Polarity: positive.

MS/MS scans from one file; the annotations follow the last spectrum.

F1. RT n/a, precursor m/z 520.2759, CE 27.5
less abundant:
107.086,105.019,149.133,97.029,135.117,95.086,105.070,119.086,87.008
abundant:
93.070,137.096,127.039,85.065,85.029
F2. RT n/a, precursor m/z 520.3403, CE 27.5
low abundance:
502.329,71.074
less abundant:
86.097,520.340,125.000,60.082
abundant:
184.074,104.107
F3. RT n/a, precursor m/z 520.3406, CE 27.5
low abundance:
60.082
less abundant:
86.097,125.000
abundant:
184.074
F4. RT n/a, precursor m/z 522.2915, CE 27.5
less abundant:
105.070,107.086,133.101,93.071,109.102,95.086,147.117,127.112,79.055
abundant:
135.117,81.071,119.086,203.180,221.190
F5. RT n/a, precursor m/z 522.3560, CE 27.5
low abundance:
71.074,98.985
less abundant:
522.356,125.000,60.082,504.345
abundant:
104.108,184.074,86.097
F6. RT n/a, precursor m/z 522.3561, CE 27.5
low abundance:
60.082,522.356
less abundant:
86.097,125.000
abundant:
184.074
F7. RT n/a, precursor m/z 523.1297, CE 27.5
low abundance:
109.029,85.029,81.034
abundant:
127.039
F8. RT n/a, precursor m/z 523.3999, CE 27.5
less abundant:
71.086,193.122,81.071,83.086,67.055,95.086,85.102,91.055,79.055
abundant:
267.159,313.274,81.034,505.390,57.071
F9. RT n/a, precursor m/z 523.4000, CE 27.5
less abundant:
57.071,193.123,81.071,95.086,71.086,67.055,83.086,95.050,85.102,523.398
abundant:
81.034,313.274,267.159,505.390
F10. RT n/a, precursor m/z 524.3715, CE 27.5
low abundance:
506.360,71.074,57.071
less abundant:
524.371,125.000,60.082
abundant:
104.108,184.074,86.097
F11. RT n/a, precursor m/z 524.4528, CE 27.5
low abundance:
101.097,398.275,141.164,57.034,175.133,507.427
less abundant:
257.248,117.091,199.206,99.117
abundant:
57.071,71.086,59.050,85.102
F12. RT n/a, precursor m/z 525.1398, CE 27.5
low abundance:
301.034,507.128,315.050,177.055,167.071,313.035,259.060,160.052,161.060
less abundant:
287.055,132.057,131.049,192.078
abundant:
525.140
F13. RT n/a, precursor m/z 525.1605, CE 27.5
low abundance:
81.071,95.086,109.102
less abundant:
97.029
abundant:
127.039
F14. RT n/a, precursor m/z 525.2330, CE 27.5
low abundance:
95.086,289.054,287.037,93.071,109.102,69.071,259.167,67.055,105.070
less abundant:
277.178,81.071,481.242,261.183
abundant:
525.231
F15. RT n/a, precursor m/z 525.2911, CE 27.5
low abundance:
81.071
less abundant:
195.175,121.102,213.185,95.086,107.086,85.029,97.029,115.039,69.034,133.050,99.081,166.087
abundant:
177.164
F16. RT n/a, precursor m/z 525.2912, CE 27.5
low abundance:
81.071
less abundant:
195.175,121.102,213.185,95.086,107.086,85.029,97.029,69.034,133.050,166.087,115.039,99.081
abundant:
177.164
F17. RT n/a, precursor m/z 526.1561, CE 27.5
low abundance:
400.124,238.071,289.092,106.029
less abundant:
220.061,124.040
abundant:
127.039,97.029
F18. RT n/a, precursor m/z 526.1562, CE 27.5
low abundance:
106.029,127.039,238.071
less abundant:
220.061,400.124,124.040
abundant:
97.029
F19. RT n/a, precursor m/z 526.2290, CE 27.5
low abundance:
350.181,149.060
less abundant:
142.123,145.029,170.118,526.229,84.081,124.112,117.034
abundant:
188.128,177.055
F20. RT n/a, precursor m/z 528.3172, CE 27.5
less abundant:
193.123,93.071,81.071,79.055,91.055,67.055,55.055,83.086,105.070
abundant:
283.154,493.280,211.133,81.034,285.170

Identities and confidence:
F1 (520.2759): C24H42NO11+; most likely C24H38O11 as [M+NH4]+. No structure assigned.
Peak assignments: m/z 85.029 C4H5O2+; m/z 85.065 C5H9O+; m/z 87.008 C3H3O3+; m/z 93.070 C7H9+; m/z 95.086 C7H11+; m/z 97.029 C5H5O2+; m/z 105.019 C3H5O4+; m/z 105.070 C8H9+; m/z 107.086 C8H11+; m/z 119.086 C9H11+; m/z 127.039 C6H7O3+; m/z 135.117 C10H15+; m/z 137.096 C9H13O+; m/z 149.133 C11H17+
F2 (520.3403): Lipid: LPC 18:2 (C26H50NO7P, [M+H]+).
Peak assignments: m/z 60.082 C3H10N+; m/z 86.097 C5H12N+; m/z 104.107 C5H14NO+; m/z 125.000 C2H6O4P+; m/z 184.074 C5H15NO4P+; m/z 502.329 C26H49NO6P+; m/z 520.340 C26H51NO7P+ precursor
F3 (520.3406): Level 3: LPC 18:2 | C26H50NO7P | [M+H]+. The chain is known only by its carbons and double bonds.
Peak assignments: m/z 60.082 C3H10N+; m/z 86.097 C5H12N+; m/z 125.000 C2H6O4P+; m/z 184.074 C5H15NO4P+
F4 (522.2915): C24H44NO11+; most likely C24H40O11 as [M+NH4]+. No structure assigned. Confidence 0.94.
Peak assignments: m/z 79.055 C6H7+; m/z 81.071 C6H9+; m/z 93.071 C7H9+; m/z 95.086 C7H11+; m/z 105.070 C8H9+; m/z 107.086 C8H11+; m/z 109.102 C8H13+; m/z 119.086 C9H11+; m/z 127.112 C8H15O+; m/z 133.101 C10H13+; m/z 135.117 C10H15+; m/z 147.117 C11H15+; m/z 203.180 C15H23+; m/z 221.190 C15H25O+
F5 (522.3560): Level 3: LPC 18:1 | C26H52NO7P | [M+H]+.
Peak assignments: m/z 60.082 C3H10N+; m/z 86.097 C5H12N+; m/z 98.985 H4O4P+; m/z 104.108 C5H14NO+; m/z 125.000 C2H6O4P+; m/z 184.074 C5H15NO4P+; m/z 504.345 C26H51NO6P+; m/z 522.356 C26H53NO7P+ precursor
F6 (522.3561): Lipid: LPC 18:1 (C26H52NO7P, [M+H]+).
Peak assignments: m/z 60.082 C3H10N+; m/z 86.097 C5H12N+; m/z 125.000 C2H6O4P+; m/z 184.074 C5H15NO4P+; m/z 522.356 C26H53NO7P+ precursor
F7 (523.1297): Ion formula probably C20H27O16+.
Peak assignments: m/z 81.034 C5H5O+; m/z 85.029 C4H5O2+; m/z 109.029 C6H5O2+; m/z 127.039 C6H7O3+
F8 (523.3999): C31H55O6+; most likely C31H54O6 as [M+H]+. No structure assigned.
Peak assignments: m/z 57.071 C4H9+; m/z 67.055 C5H7+; m/z 71.086 C5H11+; m/z 79.055 C6H7+; m/z 81.034 C5H5O+; m/z 81.071 C6H9+; m/z 83.086 C6H11+; m/z 85.102 C6H13+; m/z 91.055 C7H7+; m/z 95.086 C7H11+; m/z 193.122 C12H17O2+; m/z 267.159 C15H23O4+; m/z 313.274 C19H37O3+; m/z 505.390 C31H53O5+
F9 (523.4000): C31H55O6+; most likely C31H54O6 as [M+H]+. No structure assigned.
Peak assignments: m/z 57.071 C4H9+; m/z 67.055 C5H7+; m/z 71.086 C5H11+; m/z 81.034 C5H5O+; m/z 81.071 C6H9+; m/z 83.086 C6H11+; m/z 85.102 C6H13+; m/z 95.050 C6H7O+; m/z 95.086 C7H11+; m/z 193.123 C12H17O2+; m/z 267.159 C15H23O4+; m/z 313.274 C19H37O3+; m/z 505.390 C31H53O5+; m/z 523.398 C31H55O6+ precursor
F10 (524.3715): [M+H]+ of LPC 18:0, C26H54NO7P (rule-based lipid annotation).
Peak assignments: m/z 57.071 C4H9+; m/z 60.082 C3H10N+; m/z 86.097 C5H12N+; m/z 104.108 C5H14NO+; m/z 125.000 C2H6O4P+; m/z 184.074 C5H15NO4P+; m/z 506.360 C26H53NO6P+; m/z 524.371 C26H55NO7P+ precursor
F11 (524.4528): C28H62NO7+; most likely C28H58O7 as [M+NH4]+. No structure assigned. Class: Organooxygen compounds.
Peak assignments: m/z 57.034 C3H5O+; m/z 57.071 C4H9+; m/z 59.050 C3H7O+; m/z 71.086 C5H11+; m/z 85.102 C6H13+; m/z 99.117 C7H15+; m/z 101.097 C6H13O+; m/z 117.091 C6H13O2+; m/z 141.164 C10H21+; m/z 175.133 C9H19O3+; m/z 199.206 C13H27O+; m/z 257.248 C16H33O2+; m/z 507.427 C28H59O7+
Possible structures for C28H58O7 [M+NH4]+ (probability): CCCCCCCCCCCCOCC(C)OCC(C)OCC(C)OCC(C)OCCOCCO: 0.12; CCCCCCCCCCOCC(C)OCC(C)OCC(C)OCC(C)OCC(C)OCC(C)O (in silico): 0.09; none of these: 0.79
F12 (525.1398): The ion is C27H25O11+.
Peak assignments: m/z 131.049 C9H7O+; m/z 132.057 C9H8O+•; m/z 160.052 C10H8O2+•; m/z 161.060 C10H9O2+; m/z 167.071 C9H11O3+; m/z 177.055 C10H9O3+; m/z 192.078 C11H12O3+•; m/z 259.060 C14H11O5+; m/z 287.055 C15H11O6+; m/z 301.034 C15H9O7+; m/z 313.035 C16H9O7+; m/z 315.050 C16H11O7+; m/z 507.128 C27H23O10+; m/z 525.140 C27H25O11+ precursor
F13 (525.1605): The ion is C24H29O13+. Class: Organooxygen compounds. Confidence 0.94.
Peak assignments: m/z 81.071 C6H9+; m/z 95.086 C7H11+; m/z 97.029 C5H5O2+; m/z 109.102 C8H13+; m/z 127.039 C6H7O3+
F14 (525.2330): C24H38NaO11+; most likely C24H38O11 as [M+Na]+. No structure assigned.
Peak assignments: m/z 67.055 C5H7+; m/z 69.071 C5H9+; m/z 81.071 C6H9+; m/z 93.071 C7H9+; m/z 95.086 C7H11+; m/z 105.070 C8H9+; m/z 109.102 C8H13+; m/z 259.167 C15H24NaO2+; m/z 261.183 C15H26NaO2+; m/z 277.178 C15H26NaO3+; m/z 289.054 C9H14NaO9+; m/z 481.242 C23H38NaO9+; m/z 525.231 C24H38NaO11+ precursor
F15 (525.2911): The ion is C24H45O12+. Class: Prenol lipids.
Peak assignments: m/z 69.034 C4H5O+; m/z 81.071 C6H9+; m/z 85.029 C4H5O2+; m/z 95.086 C7H11+; m/z 97.029 C5H5O2+; m/z 99.081 C6H11O+; m/z 107.086 C8H11+; m/z 115.039 C5H7O3+; m/z 121.102 C9H13+; m/z 133.050 C5H9O4+; m/z 177.164 C13H21+; m/z 195.175 C13H23O+; m/z 213.185 C13H25O2+
F16 (525.2912): The ion is C24H45O12+. Class: Prenol lipids. Confidence 1.00.
Peak assignments: m/z 69.034 C4H5O+; m/z 81.071 C6H9+; m/z 85.029 C4H5O2+; m/z 95.086 C7H11+; m/z 97.029 C5H5O2+; m/z 99.081 C6H11O+; m/z 107.086 C8H11+; m/z 115.039 C5H7O3+; m/z 121.102 C9H13+; m/z 133.050 C5H9O4+; m/z 177.164 C13H21+; m/z 195.175 C13H23O+; m/z 213.185 C13H25O2+
F17 (526.1561): Ion formula probably C23H28NO13+.
Peak assignments: m/z 97.029 C5H5O2+; m/z 106.029 C6H4NO+; m/z 124.040 C6H6NO2+; m/z 127.039 C6H7O3+; m/z 220.061 C11H10NO4+; m/z 238.071 C11H12NO5+; m/z 289.092 C12H17O8+; m/z 400.124 C17H22NO10+
F18 (526.1562): Ion formula probably C23H28NO13+.
Peak assignments: m/z 97.029 C5H5O2+; m/z 106.029 C6H4NO+; m/z 124.040 C6H6NO2+; m/z 127.039 C6H7O3+; m/z 220.061 C11H10NO4+; m/z 238.071 C11H12NO5+; m/z 400.124 C17H22NO10+
F19 (526.2290): Ion formula probably C25H36NO11+. Confidence 0.79.
Peak assignments: m/z 117.034 C8H5O+; m/z 145.029 C9H5O2+; m/z 149.060 C9H9O2+; m/z 170.118 C9H16NO2+; m/z 177.055 C10H9O3+; m/z 188.128 C9H18NO3+; m/z 350.181 C15H28NO8+; m/z 526.229 C25H36NO11+ precursor
F20 (528.3172): C27H46NO9+; most likely C27H42O9 as [M+NH4]+. No structure assigned. Confidence 0.93.
Peak assignments: m/z 55.055 C4H7+; m/z 67.055 C5H7+; m/z 79.055 C6H7+; m/z 81.034 C5H5O+; m/z 81.071 C6H9+; m/z 83.086 C6H11+; m/z 91.055 C7H7+; m/z 93.071 C7H9+; m/z 105.070 C8H9+; m/z 193.123 C12H17O2+; m/z 211.133 C12H19O3+; m/z 283.154 C15H23O5+; m/z 285.170 C15H25O5+; m/z 493.280 C27H41O8+
